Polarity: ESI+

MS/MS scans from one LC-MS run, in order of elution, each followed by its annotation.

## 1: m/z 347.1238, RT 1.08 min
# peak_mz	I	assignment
70.065	4
102.091	4
111.092	3
139.087	5	C7H11N2O+
163.039	6	C9H7O3+
167.082	100	C8H11N2O2+
168.085	9
216.066	4	C12H10NO3+
256.097	7	C15H14NO3+ loss of C2H5NO3
273.123	35	C15H17N2O3+ loss of C2H2O3
274.127	5
285.136	3
301.118	9	C16H17N2O4+ loss of CH2O2
347.124	20	precursor
Annotation: C17H19N2O6+; most likely C17H18N2O6 as [M+H]+. No structure assigned. (p = 0.95)

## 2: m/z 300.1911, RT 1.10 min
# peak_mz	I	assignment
70.065	100	C4H8N+
71.069	6
81.034	9
84.081	9	C5H10N+
86.097	20	C5H12N+
91.889	6
136.062	11
141.103	52	C7H13N2O+
142.087	11
158.117	6
169.097	36	C8H13N2O2+
229.155	86	C11H21N2O3+ loss of C3H5NO
230.158	12
300.192	9	precursor
Annotation: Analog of diprotin A (CCC(C)C(N)C(=O)N1CCCC1C(=O)NC(C(=O)O)C(C)CC); mass difference -42.0470, -C3H6. (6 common, 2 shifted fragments) Likely C14H25N3O4, observed as [M+H]+. The formula is firmer than the structure.

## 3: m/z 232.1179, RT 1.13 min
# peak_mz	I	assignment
72.081	100	C4H10N+
73.084	8
81.034	7	C5H5O+
84.045	12	C4H6NO+
86.096	10	C5H12N+
98.060	15	C5H8NO+
132.102	6	C6H14NO2+
140.071	9	C7H10NO2+ loss of C3H8O3
142.087	11	C7H12NO2+ loss of C3H6O3
158.081	15	C7H12NO3+ loss of C3H6O2
170.081	9	C8H12NO3+ loss of C2H6O2
186.077	5	C8H12NO4+ loss of C2H6O
214.108	40	C10H16NO4+ loss of H2O
232.117	6	precursor
Annotation: C10H18NO5+; most likely C10H17NO5 as [M+H]+. No structure assigned. Likely class: Carboxylic acids and derivatives. (p = 0.94)

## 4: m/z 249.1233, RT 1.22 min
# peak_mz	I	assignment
86.097	13	C5H12N+
99.044	11	C5H7O2+
113.071	24	C5H9N2O+
144.081	21	C10H10N+
158.096	50	C11H12N+ loss of C2H5NO3
162.103	57
172.076	21	C11H10NO+ loss of C2H7NO2
176.107	21	C11H14NO+ loss of C2H3NO2
204.102	31	C12H14NO2+ loss of CH3NO
214.087	24	C13H12NO2+ loss of H2O + NH3
226.923	18
231.113	100	C13H15N2O2+ loss of H2O
232.097	58	C13H14NO3+ loss of NH3
249.123	77	precursor
Annotation: The ion is C13H17N2O3+. (p = 0.97)

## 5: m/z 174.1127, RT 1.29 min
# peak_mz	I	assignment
69.070	8	C5H9+
95.086	10	C7H11+ loss of CH5NO3
97.065	11	C6H9O+ loss of C2H7NO2
100.112	7	C6H14N+ loss of C2H2O3
106.992	8
114.092	4	C6H12NO+ loss of C2H4O2
125.003	12
138.092	8	C8H12NO+ loss of 2 H2O
139.076	4	C8H11O2+ loss of H2O + NH3
146.060	11
156.102	100	C8H14NO2+ loss of H2O
157.105	9
158.003	6
174.113	7	precursor
Annotation: The ion is C8H16NO3+. (p = 1.00)

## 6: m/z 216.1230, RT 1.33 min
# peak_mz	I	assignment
72.081	28	C4H10N+
115.039	9	C5H7O3+
121.065	7	C8H9O+ loss of C2H9NO3
135.081	8	C9H11O+ loss of CH7NO3
151.075	10	C9H11O2+ loss of CH7NO2
154.086	8	C8H12NO2+ loss of C2H6O2
154.123	11	C9H16NO+ loss of CH2O3
156.102	100	C8H14NO2+ loss of C2H4O2
169.086	8	C9H13O3+ loss of CH5NO
170.081	10	C8H12NO3+ loss of C2H6O
172.133	13	C9H18NO2+ loss of CO2
174.113	42	C8H16NO3+ loss of C2H2O
198.113	7	C10H16NO3+ loss of H2O
216.123	18	precursor
Annotation: The ion is C10H18NO4+. (p = 1.00)

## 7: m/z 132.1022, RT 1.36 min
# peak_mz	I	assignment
69.070	5	C5H9+ loss of CH5NO2
72.081	6	C4H10N+ loss of C2H4O2
72.937	25
74.024	3
86.097	100	C5H12N+ loss of CH2O2
87.100	5
90.948	10
97.008	3
99.003	5
106.992	5
113.964	22
122.019	10
125.003	6
132.102	7	precursor
Annotation: The ion is C6H14NO2+. Possibly formed in the source. (p = 1.00)

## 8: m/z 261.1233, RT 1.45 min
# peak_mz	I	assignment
56.050	24	C3H6N+
70.065	99	C4H8N+
86.097	21	C5H12N+
100.076	10	C5H10NO+
104.053	58
107.049	32	C7H7O+
132.102	10
136.076	67	C8H10NO+
155.082	17	C7H11N2O2+
198.113	7
202.108	17
220.118	12
233.129	15	C13H17N2O2+ loss of CO
261.123	100	precursor
Annotation: [M+H]+ of C14H16N2O3: cyclo(tyrosyl-prolyl), O=C1NC(Cc2ccc(O)cc2)C(=O)N2CCCC12, or an isomer much like it. (p = 0.96).
Candidates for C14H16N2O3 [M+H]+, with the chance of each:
cyclo(tyrosyl-prolyl), O=C1NC(Cc2ccc(O)cc2)C(=O)N2CCCC12 33%
not listed 67%
